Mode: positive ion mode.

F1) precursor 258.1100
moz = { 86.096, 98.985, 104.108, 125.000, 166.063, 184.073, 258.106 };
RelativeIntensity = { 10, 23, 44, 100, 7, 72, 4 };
assignment = ["C5H12N+", "H4O4P+", "C5H14NO+ choline", "C2H6O4P+", "C5H13NO3P+ from *P(=O)([O-])OCC[N+](C)(C)C", "C5H15NO4P+ phosphocholine head group", ""]
ID: Glycero-3-phosphocholine, C8H20NO6P, [M+H]+, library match (level 2). SMILES C[N+](C)(C)CCOP(=O)([O-])OCC(O)CO. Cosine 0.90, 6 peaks. Elutes at 0.3 min.

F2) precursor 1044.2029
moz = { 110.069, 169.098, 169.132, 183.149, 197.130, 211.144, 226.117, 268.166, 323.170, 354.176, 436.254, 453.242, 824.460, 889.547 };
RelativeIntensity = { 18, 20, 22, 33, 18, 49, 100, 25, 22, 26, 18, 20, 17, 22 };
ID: No annotation. Elutes at 5.3 min.

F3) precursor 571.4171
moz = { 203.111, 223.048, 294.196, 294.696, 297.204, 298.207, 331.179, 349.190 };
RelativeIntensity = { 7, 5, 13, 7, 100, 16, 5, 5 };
assignment = ["", "", "", "", "C15H30NaO4+", "", "", ""]
ID: Ion formula C30H60NaO8+; adduct and structure open. Class: Glycerolipids. Elutes at 6.5 min.

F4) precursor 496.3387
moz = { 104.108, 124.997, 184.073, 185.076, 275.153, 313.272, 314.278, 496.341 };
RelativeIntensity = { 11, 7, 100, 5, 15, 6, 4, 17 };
assignment = ["C5H14NO+", "", "C5H15NO4P+", "", "", "", "", "precursor"]
ID: lysophosphatidylcholine; LPC 16:0; C24H50NO7P; [M+H]+. Elutes at 6.5 min.

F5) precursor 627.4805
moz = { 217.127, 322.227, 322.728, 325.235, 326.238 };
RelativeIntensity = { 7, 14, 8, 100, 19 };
assignment = ["", "", "", "C17H34NaO4+", ""]
ID: Ion formula C34H68NaO8+; adduct and structure open. Class: Glycerolipids. Elutes at 7.2 min.

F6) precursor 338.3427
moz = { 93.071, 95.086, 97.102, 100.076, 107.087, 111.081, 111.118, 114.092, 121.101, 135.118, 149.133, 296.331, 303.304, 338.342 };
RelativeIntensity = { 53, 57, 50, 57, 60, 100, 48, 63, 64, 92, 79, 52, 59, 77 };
assignment = ["", "C7H11+", "", "C5H10NO+", "", "C7H11O+", "", "C6H12NO+", "C9H13+", "C10H15+", "", "C20H42N+ (loss of C2H2O)", "C22H39+ (loss of H2O + NH3)", "precursor"]
ID: Likely formula C22H43NO ([M+H]+, ion C22H44NO+). Class: Fatty Acyls. Elutes at 9.2 min.

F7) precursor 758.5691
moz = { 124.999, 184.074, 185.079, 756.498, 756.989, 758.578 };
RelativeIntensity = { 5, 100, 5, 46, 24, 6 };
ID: Lipid: PC 34:2 (C42H80NO8P, [M+H]+). Elutes at 9.8 min.

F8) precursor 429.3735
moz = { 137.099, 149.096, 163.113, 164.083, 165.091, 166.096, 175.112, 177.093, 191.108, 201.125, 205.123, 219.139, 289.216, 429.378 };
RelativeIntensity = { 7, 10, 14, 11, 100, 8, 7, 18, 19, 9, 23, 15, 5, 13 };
assignment = ["", "C10H13O+", "", "C10H12O2+•", "C10H13O2+", "", "C12H15O+", "", "C12H15O2+", "", "C13H17O2+", "C14H19O2+", "C19H29O2+", ""]
ID: Ion formula C29H49O2+; adduct and structure open. Class: Prenol lipids. Elutes at 10.5 min.
Chance of each structure: Cc1c(C)c2c(c(C)c1O)C=CC(C)(CCCC(C)CCCC(C)CCCC(C)C)O2 as [M+H]+ (0.12) | Tocopherylquinone, CC1=C(C)C(=O)C(CCC(C)(O)CCCC(C)CCCC(C)CCCC(C)C)=C(C)C1=O as [M+H-H2O]+ (0.09) | Cc1c(C)c2c(c(C)c1O)CCC(C)(CCCC(C)CCCC(C)CCCC(C)(C)O)O2 as [M+H-H2O]+ (0.04) | 13-hydroxy-alpha-tocopherol, Cc1c(C)c2c(c(C)c1O)CCC(C)(CCCC(C)CCCC(C)CCCC(C)CO)O2 as [M+H-H2O]+ (0.03) | none of these (0.72)

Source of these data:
Source: Homo sapiens
MS platform: maXis
Sample: method: positive ESI, C18 RP-UPLC, maXis Impact, 5 uL injection; material: breast milk; clinical group: healthy; extract: methanol-water (4:1)
